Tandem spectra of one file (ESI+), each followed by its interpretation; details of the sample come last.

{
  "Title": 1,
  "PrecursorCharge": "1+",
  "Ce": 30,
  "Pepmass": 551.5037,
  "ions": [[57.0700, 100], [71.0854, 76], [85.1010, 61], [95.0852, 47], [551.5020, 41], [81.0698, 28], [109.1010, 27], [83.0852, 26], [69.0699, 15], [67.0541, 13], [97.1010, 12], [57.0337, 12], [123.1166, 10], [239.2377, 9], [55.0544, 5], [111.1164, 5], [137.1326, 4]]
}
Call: Ion formula C35H67O4+; adduct and structure open. Likely class: Glycerolipids. tR 1638 s.
Assigned peaks: m/z 55.0544 C4H7+ | m/z 57.0337 C3H5O+ | m/z 57.0700 C4H9+ | m/z 67.0541 C5H7+ | m/z 69.0699 C5H9+ | m/z 71.0854 C5H11+ | m/z 81.0698 C6H9+ | m/z 83.0852 C6H11+ | m/z 85.1010 C6H13+ | m/z 95.0852 C7H11+ | m/z 97.1010 C7H13+ | m/z 109.1010 C8H13+ | m/z 111.1164 C8H15+ | m/z 123.1166 C9H15+ | m/z 137.1326 C10H17+ | m/z 551.5020 C35H67O4+ precursor

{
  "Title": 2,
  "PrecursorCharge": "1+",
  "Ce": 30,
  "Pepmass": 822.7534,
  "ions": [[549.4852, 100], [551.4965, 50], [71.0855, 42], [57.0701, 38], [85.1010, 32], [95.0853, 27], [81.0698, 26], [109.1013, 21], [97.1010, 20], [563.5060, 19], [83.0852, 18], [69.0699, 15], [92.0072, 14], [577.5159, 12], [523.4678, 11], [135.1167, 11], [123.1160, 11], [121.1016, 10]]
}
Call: [M+NH4]+ of TG 48:1, C51H96O6 (rule-based lipid annotation). tR 1642 s.
Assigned peaks: m/z 57.0701 C4H9+ | m/z 69.0699 C5H9+ | m/z 71.0855 C5H11+ | m/z 81.0698 C6H9+ | m/z 83.0852 C6H11+ | m/z 85.1010 C6H13+ | m/z 95.0853 C7H11+ | m/z 97.1010 C7H13+ | m/z 109.1013 C8H13+ | m/z 121.1016 C9H13+ | m/z 123.1160 C9H15+ | m/z 135.1167 C10H15+ | m/z 549.4852 C35H65O4+ | m/z 577.5159 C37H69O4+

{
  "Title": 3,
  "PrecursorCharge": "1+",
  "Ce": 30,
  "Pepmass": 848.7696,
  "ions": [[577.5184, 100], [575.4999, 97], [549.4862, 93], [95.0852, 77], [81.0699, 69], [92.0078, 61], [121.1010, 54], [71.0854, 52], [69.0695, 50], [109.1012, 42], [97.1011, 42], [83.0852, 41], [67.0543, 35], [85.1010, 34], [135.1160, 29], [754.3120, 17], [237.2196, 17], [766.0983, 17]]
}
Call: [M+NH4]+ of TG 50:2, C53H98O6 (rule-based lipid annotation). Sum composition; the individual chains are not resolved. tR 1644 s.
Assigned peaks: m/z 67.0543 C5H7+ | m/z 69.0695 C5H9+ | m/z 71.0854 C5H11+ | m/z 81.0699 C6H9+ | m/z 83.0852 C6H11+ | m/z 85.1010 C6H13+ | m/z 95.0852 C7H11+ | m/z 97.1011 C7H13+ | m/z 109.1012 C8H13+ | m/z 121.1010 C9H13+ | m/z 135.1160 C10H15+ | m/z 549.4862 C35H65O4+ | m/z 577.5184 C37H69O4+

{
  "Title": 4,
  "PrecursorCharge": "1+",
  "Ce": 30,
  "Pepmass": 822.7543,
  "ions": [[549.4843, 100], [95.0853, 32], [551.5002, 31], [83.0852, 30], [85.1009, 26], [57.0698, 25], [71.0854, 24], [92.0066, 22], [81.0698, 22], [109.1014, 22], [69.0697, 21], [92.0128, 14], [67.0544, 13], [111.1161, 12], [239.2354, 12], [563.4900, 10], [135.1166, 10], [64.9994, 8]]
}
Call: triacylglycerol; TG 48:1; C51H96O6; [M+NH4]+. tR 1649 s.
Assigned peaks: m/z 57.0698 C4H9+ | m/z 67.0544 C5H7+ | m/z 69.0697 C5H9+ | m/z 71.0854 C5H11+ | m/z 81.0698 C6H9+ | m/z 83.0852 C6H11+ | m/z 85.1009 C6H13+ | m/z 95.0853 C7H11+ | m/z 109.1014 C8H13+ | m/z 111.1161 C8H15+ | m/z 135.1166 C10H15+ | m/z 239.2354 C16H31O+ | m/z 563.4900 C35H65NO4+•

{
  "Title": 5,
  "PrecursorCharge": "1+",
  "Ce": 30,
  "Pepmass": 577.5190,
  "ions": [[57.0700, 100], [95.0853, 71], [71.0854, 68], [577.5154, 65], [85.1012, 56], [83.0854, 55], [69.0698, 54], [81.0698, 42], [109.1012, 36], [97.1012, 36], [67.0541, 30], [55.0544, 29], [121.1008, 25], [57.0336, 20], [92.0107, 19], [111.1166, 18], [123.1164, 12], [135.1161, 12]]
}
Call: Ion formula C37H69O4+; adduct and structure open. Likely class: Glycerolipids. tR 1652 s.
Assigned peaks: m/z 55.0544 C4H7+ | m/z 57.0336 C3H5O+ | m/z 57.0700 C4H9+ | m/z 67.0541 C5H7+ | m/z 69.0698 C5H9+ | m/z 71.0854 C5H11+ | m/z 81.0698 C6H9+ | m/z 83.0854 C6H11+ | m/z 85.1012 C6H13+ | m/z 95.0853 C7H11+ | m/z 97.1012 C7H13+ | m/z 109.1012 C8H13+ | m/z 111.1166 C8H15+ | m/z 121.1008 C9H13+ | m/z 123.1164 C9H15+ | m/z 135.1161 C10H15+ | m/z 577.5154 C37H69O4+ precursor

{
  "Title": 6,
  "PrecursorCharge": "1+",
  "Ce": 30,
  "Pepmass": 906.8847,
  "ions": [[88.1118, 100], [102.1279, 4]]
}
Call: No confident match or formula. tR 1650 s.

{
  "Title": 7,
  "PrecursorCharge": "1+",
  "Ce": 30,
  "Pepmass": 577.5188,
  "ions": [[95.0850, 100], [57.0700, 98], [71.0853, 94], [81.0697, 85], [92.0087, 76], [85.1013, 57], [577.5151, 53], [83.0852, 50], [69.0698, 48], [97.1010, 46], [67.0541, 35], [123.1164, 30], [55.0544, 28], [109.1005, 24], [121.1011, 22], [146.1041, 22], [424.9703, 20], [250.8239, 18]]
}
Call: Ion formula C37H69O4+; adduct and structure open. Likely class: Glycerolipids. tR 1646 s.
Assigned peaks: m/z 55.0544 C4H7+ | m/z 57.0700 C4H9+ | m/z 67.0541 C5H7+ | m/z 69.0698 C5H9+ | m/z 71.0853 C5H11+ | m/z 81.0697 C6H9+ | m/z 83.0852 C6H11+ | m/z 85.1013 C6H13+ | m/z 95.0850 C7H11+ | m/z 97.1010 C7H13+ | m/z 109.1005 C8H13+ | m/z 121.1011 C9H13+ | m/z 123.1164 C9H15+ | m/z 577.5151 C37H69O4+ precursor

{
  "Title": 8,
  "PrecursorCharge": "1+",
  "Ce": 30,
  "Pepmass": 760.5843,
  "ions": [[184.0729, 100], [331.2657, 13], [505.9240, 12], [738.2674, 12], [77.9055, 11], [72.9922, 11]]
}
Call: Lipid: PC 34:1 (C42H82NO8P, [M+H]+). tR 1649 s.
Assigned peaks: m/z 72.9922 C2HO3+ | m/z 184.0729 C5H15NO4P+

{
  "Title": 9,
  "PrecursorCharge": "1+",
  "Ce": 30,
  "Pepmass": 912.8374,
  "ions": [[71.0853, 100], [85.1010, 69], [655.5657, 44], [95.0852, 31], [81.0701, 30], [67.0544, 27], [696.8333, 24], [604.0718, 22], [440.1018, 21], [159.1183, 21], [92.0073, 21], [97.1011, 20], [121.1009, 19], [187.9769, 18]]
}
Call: Ion formula C59H110NO5+; adduct and structure open. Another ion of the same compound would help confirm this. tR 1639 s.
Assigned peaks: m/z 67.0544 C5H7+ | m/z 71.0853 C5H11+ | m/z 81.0701 C6H9+ | m/z 85.1010 C6H13+ | m/z 95.0852 C7H11+ | m/z 97.1011 C7H13+ | m/z 121.1009 C9H13+ | m/z 655.5657 C43H75O4+

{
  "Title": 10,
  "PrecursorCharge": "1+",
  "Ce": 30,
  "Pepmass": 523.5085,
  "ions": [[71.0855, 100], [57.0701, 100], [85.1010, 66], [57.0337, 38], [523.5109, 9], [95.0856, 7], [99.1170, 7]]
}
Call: Best ion formula, uncertain: C34H67O3+. tR 1639 s.
Assigned peaks: m/z 57.0337 C3H5O+ | m/z 57.0701 C4H9+ | m/z 71.0855 C5H11+ | m/z 85.1010 C6H13+ | m/z 95.0856 C7H11+ | m/z 99.1170 C7H15+ | m/z 523.5109 C34H67O3+ precursor

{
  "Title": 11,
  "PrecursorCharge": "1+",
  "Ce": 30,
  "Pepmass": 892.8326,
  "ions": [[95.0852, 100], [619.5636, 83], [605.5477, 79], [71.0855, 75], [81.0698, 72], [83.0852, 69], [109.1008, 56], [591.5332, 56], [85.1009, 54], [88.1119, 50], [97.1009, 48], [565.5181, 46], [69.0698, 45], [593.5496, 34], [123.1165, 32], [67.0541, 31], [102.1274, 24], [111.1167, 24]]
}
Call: Ion formula C56H110NO6+; adduct and structure open. Likely class: Glycerolipids. tR 1639 s.
Assigned peaks: m/z 67.0541 C5H7+ | m/z 69.0698 C5H9+ | m/z 71.0855 C5H11+ | m/z 81.0698 C6H9+ | m/z 83.0852 C6H11+ | m/z 85.1009 C6H13+ | m/z 95.0852 C7H11+ | m/z 97.1009 C7H13+ | m/z 109.1008 C8H13+ | m/z 111.1167 C8H15+ | m/z 123.1165 C9H15+ | m/z 565.5181 C36H69O4+ | m/z 591.5332 C38H71O4+ | m/z 593.5496 C38H73O4+ | m/z 605.5477 C39H73O4+ | m/z 619.5636 C40H75O4+

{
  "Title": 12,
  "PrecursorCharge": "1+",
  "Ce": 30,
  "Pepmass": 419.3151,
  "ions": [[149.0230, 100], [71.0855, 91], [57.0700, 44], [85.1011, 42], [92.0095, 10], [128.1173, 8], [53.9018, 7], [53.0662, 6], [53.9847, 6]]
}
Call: Ion formula C26H43O4+; adduct and structure open. Likely class: Benzene and substituted derivatives. tR 1652 s.
Assigned peaks: m/z 57.0700 C4H9+ | m/z 71.0855 C5H11+ | m/z 85.1011 C6H13+ | m/z 149.0230 C8H5O3+

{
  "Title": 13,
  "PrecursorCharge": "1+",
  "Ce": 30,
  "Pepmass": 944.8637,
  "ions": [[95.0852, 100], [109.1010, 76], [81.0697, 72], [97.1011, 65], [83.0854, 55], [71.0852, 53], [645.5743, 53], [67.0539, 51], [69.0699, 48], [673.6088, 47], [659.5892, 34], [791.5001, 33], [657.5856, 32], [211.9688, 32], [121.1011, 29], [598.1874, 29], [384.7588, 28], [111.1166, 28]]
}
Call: Ion formula C60H114NO6+; adduct and structure open. Likely class: Glycerolipids. tR 1644 s.
Assigned peaks: m/z 67.0539 C5H7+ | m/z 69.0699 C5H9+ | m/z 71.0852 C5H11+ | m/z 81.0697 C6H9+ | m/z 83.0854 C6H11+ | m/z 95.0852 C7H11+ | m/z 97.1011 C7H13+ | m/z 109.1010 C8H13+ | m/z 111.1166 C8H15+ | m/z 121.1011 C9H13+

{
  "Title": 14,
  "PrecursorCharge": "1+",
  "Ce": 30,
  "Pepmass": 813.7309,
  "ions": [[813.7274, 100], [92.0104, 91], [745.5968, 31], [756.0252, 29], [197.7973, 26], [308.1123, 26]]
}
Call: No confident match or formula. tR 1638 s.

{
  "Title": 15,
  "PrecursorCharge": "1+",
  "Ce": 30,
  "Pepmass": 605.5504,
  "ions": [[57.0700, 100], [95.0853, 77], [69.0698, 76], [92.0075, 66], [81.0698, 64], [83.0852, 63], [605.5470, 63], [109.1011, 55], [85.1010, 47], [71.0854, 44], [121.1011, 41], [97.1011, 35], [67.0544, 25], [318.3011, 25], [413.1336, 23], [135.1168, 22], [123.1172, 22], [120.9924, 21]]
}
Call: Ion formula C39H73O4+; adduct and structure open. Likely class: Glycerolipids. tR 1645 s.
Assigned peaks: m/z 57.0700 C4H9+ | m/z 67.0544 C5H7+ | m/z 69.0698 C5H9+ | m/z 71.0854 C5H11+ | m/z 81.0698 C6H9+ | m/z 83.0852 C6H11+ | m/z 85.1010 C6H13+ | m/z 95.0853 C7H11+ | m/z 97.1011 C7H13+ | m/z 109.1011 C8H13+ | m/z 121.1011 C9H13+ | m/z 123.1172 C9H15+ | m/z 135.1168 C10H15+ | m/z 605.5470 C39H73O4+ precursor

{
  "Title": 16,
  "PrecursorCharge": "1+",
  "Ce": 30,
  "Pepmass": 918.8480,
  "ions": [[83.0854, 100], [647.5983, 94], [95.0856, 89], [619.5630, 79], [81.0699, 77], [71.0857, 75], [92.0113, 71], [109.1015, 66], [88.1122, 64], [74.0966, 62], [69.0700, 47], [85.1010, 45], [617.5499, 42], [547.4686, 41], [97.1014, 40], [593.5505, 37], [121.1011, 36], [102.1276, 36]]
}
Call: Ion formula C58H112NO6+; adduct and structure open. Likely class: Glycerolipids. tR 1653 s.
Assigned peaks: m/z 69.0700 C5H9+ | m/z 71.0857 C5H11+ | m/z 81.0699 C6H9+ | m/z 83.0854 C6H11+ | m/z 85.1010 C6H13+ | m/z 95.0856 C7H11+ | m/z 97.1014 C7H13+ | m/z 109.1015 C8H13+ | m/z 121.1011 C9H13+ | m/z 593.5505 C38H73O4+ | m/z 617.5499 C40H73O4+ | m/z 619.5630 C40H75O4+

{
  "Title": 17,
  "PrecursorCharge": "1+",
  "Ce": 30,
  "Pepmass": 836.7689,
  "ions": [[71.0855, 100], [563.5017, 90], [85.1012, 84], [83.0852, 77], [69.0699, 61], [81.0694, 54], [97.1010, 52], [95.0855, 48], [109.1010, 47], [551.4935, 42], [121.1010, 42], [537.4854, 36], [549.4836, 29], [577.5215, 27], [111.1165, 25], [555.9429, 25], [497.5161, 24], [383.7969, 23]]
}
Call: Ion formula C52H102NO6+; adduct and structure open. Likely class: Glycerolipids. tR 1645 s.
Assigned peaks: m/z 69.0699 C5H9+ | m/z 71.0855 C5H11+ | m/z 81.0694 C6H9+ | m/z 83.0852 C6H11+ | m/z 85.1012 C6H13+ | m/z 95.0855 C7H11+ | m/z 97.1010 C7H13+ | m/z 109.1010 C8H13+ | m/z 111.1165 C8H15+ | m/z 121.1010 C9H13+ | m/z 537.4854 C34H65O4+ | m/z 563.5017 C36H67O4+

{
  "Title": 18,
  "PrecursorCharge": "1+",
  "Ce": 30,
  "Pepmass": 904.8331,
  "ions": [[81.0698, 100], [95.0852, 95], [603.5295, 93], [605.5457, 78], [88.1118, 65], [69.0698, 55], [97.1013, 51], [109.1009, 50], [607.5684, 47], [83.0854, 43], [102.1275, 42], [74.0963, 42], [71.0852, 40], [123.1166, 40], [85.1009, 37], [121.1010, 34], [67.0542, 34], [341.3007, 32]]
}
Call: Ion formula C57H110NO6+; adduct and structure open. Likely class: Glycerolipids. tR 1638 s.
Assigned peaks: m/z 67.0542 C5H7+ | m/z 69.0698 C5H9+ | m/z 71.0852 C5H11+ | m/z 81.0698 C6H9+ | m/z 83.0854 C6H11+ | m/z 85.1009 C6H13+ | m/z 95.0852 C7H11+ | m/z 97.1013 C7H13+ | m/z 109.1009 C8H13+ | m/z 121.1010 C9H13+ | m/z 123.1166 C9H15+

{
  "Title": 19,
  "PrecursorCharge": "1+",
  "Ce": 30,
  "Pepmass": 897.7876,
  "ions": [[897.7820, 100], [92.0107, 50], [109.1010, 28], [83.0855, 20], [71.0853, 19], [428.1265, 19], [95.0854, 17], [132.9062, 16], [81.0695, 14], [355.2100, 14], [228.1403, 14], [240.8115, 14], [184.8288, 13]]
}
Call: Best ion formula, uncertain: C56H106NaO6+. tR 1641 s.
Assigned peaks: m/z 71.0853 C5H11+ | m/z 81.0695 C6H9+ | m/z 83.0855 C6H11+ | m/z 95.0854 C7H11+ | m/z 109.1010 C8H13+ | m/z 355.2100 C19H31O6+ | m/z 897.7820 C56H106NaO6+ precursor

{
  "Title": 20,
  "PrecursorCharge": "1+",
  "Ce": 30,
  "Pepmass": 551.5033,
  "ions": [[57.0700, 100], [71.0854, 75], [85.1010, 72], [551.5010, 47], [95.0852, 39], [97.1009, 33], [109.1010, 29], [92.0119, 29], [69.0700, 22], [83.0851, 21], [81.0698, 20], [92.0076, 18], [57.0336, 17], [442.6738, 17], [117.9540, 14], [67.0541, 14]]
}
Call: Ion formula C35H67O4+; adduct and structure open. Likely class: Glycerolipids. tR 1647 s.
Assigned peaks: m/z 57.0336 C3H5O+ | m/z 57.0700 C4H9+ | m/z 67.0541 C5H7+ | m/z 69.0700 C5H9+ | m/z 71.0854 C5H11+ | m/z 81.0698 C6H9+ | m/z 83.0851 C6H11+ | m/z 85.1010 C6H13+ | m/z 95.0852 C7H11+ | m/z 97.1009 C7H13+ | m/z 109.1010 C8H13+ | m/z 551.5010 C35H67O4+ precursor

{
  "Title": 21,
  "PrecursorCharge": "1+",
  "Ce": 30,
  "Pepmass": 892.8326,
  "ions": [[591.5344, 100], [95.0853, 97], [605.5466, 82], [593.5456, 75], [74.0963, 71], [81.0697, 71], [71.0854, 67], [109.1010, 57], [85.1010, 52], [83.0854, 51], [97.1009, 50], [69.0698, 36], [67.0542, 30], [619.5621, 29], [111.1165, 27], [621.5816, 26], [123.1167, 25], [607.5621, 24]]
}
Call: Ion formula C56H110NO6+; adduct and structure open. Likely class: Glycerolipids. tR 1653 s.
Assigned peaks: m/z 67.0542 C5H7+ | m/z 69.0698 C5H9+ | m/z 71.0854 C5H11+ | m/z 81.0697 C6H9+ | m/z 83.0854 C6H11+ | m/z 85.1010 C6H13+ | m/z 95.0853 C7H11+ | m/z 97.1009 C7H13+ | m/z 109.1010 C8H13+ | m/z 111.1165 C8H15+ | m/z 123.1167 C9H15+ | m/z 591.5344 C38H71O4+ | m/z 621.5816 C40H77O4+

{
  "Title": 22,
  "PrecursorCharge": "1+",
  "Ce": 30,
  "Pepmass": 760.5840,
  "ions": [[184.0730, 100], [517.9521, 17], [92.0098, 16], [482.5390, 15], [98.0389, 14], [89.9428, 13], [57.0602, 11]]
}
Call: PC 34:1, C42H82NO8P, [M+H]+; phosphatidylcholine by its class-specific fragments. tR 1656 s.
Assigned peaks: m/z 184.0730 C5H15NO4P+

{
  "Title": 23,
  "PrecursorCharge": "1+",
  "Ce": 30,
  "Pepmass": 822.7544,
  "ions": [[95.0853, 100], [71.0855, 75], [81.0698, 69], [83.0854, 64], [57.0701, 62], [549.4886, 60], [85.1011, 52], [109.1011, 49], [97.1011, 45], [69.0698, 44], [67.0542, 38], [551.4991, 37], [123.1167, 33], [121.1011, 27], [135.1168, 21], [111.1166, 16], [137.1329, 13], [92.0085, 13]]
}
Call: [M+NH4]+ of TG 48:1, C51H96O6 (rule-based lipid annotation). Sum composition; the individual chains are not resolved. tR 1656 s.
Assigned peaks: m/z 57.0701 C4H9+ | m/z 67.0542 C5H7+ | m/z 69.0698 C5H9+ | m/z 71.0855 C5H11+ | m/z 81.0698 C6H9+ | m/z 83.0854 C6H11+ | m/z 85.1011 C6H13+ | m/z 95.0853 C7H11+ | m/z 97.1011 C7H13+ | m/z 109.1011 C8H13+ | m/z 111.1166 C8H15+ | m/z 121.1011 C9H13+ | m/z 123.1167 C9H15+ | m/z 135.1168 C10H15+ | m/z 137.1329 C10H17+

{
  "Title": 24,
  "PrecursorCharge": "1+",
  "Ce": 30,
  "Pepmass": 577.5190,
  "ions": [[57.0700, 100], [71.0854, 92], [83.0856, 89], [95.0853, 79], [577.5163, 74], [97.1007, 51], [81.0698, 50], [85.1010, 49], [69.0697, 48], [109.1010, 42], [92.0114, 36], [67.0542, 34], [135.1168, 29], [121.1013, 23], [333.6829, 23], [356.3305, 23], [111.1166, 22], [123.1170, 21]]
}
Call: Ion formula C37H69O4+; adduct and structure open. Likely class: Glycerolipids. tR 1638 s.
Assigned peaks: m/z 57.0700 C4H9+ | m/z 67.0542 C5H7+ | m/z 69.0697 C5H9+ | m/z 71.0854 C5H11+ | m/z 81.0698 C6H9+ | m/z 83.0856 C6H11+ | m/z 85.1010 C6H13+ | m/z 95.0853 C7H11+ | m/z 97.1007 C7H13+ | m/z 109.1010 C8H13+ | m/z 111.1166 C8H15+ | m/z 121.1013 C9H13+ | m/z 123.1170 C9H15+ | m/z 135.1168 C10H15+ | m/z 577.5163 C37H69O4+ precursor

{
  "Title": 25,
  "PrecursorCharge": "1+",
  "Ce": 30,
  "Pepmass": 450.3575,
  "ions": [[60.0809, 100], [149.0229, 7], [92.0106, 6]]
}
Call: Best ion formula, uncertain: C27H48NO4+. tR 1641 s.
Assigned peaks: m/z 60.0809 C3H10N+ | m/z 149.0229 C8H5O3+

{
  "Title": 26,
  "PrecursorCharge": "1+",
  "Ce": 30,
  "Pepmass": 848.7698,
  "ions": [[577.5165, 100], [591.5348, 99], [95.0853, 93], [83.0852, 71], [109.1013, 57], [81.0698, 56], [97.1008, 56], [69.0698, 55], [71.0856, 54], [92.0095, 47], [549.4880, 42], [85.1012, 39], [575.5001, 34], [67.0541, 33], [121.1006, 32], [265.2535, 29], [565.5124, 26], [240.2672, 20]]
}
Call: triacylglycerol; TG 50:2; C53H98O6; [M+NH4]+. Sum composition; the individual chains are not resolved. tR 1652 s.
Assigned peaks: m/z 67.0541 C5H7+ | m/z 69.0698 C5H9+ | m/z 71.0856 C5H11+ | m/z 81.0698 C6H9+ | m/z 83.0852 C6H11+ | m/z 85.1012 C6H13+ | m/z 95.0853 C7H11+ | m/z 97.1008 C7H13+ | m/z 109.1013 C8H13+ | m/z 121.1006 C9H13+ | m/z 240.2672 C16H34N+ | m/z 549.4880 C35H65O4+ | m/z 575.5001 C37H67O4+ | m/z 577.5165 C37H69O4+ | m/z 591.5348 C38H71O4+

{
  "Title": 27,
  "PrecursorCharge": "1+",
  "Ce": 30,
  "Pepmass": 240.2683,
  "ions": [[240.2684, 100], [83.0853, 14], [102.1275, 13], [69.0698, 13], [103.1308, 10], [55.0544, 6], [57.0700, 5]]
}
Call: Ion formula C16H34N+; adduct and structure open. tR 1641 s.
Assigned peaks: m/z 55.0544 C4H7+ | m/z 57.0700 C4H9+ | m/z 69.0698 C5H9+ | m/z 83.0853 C6H11+ | m/z 102.1275 C6H16N+ | m/z 240.2684 C16H34N+ precursor

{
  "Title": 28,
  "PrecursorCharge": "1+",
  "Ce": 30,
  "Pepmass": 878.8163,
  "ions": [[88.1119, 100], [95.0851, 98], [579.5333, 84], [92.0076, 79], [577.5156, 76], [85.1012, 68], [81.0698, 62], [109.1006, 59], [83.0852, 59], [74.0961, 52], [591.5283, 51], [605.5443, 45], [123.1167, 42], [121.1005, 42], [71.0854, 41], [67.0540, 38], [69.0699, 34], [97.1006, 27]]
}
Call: Ion formula C55H108NO6+; adduct and structure open. Likely class: Glycerolipids. tR 1644 s.
Assigned peaks: m/z 67.0540 C5H7+ | m/z 69.0699 C5H9+ | m/z 71.0854 C5H11+ | m/z 81.0698 C6H9+ | m/z 83.0852 C6H11+ | m/z 85.1012 C6H13+ | m/z 95.0851 C7H11+ | m/z 97.1006 C7H13+ | m/z 109.1006 C8H13+ | m/z 121.1005 C9H13+ | m/z 123.1167 C9H15+ | m/z 579.5333 C37H71O4+

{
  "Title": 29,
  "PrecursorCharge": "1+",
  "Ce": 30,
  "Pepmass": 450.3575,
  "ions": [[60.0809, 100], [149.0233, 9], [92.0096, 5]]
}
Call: Ion formula C27H48NO4+; adduct and structure open. tR 1655 s.
Assigned peaks: m/z 60.0809 C3H10N+ | m/z 149.0233 C8H5O3+

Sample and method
Sample origin: Mus musculus
MS platform: Thermo Q Exactive Orbitrap
Sample metadata: genotype: wild type; strain: 3T3-L1; treatment: odd-chain fatty acid mix (FA 15:0, FA 17:0); time: 96 h; dose: 100 uM; material: differentiated adipocytes (cultured cells)
Dataset: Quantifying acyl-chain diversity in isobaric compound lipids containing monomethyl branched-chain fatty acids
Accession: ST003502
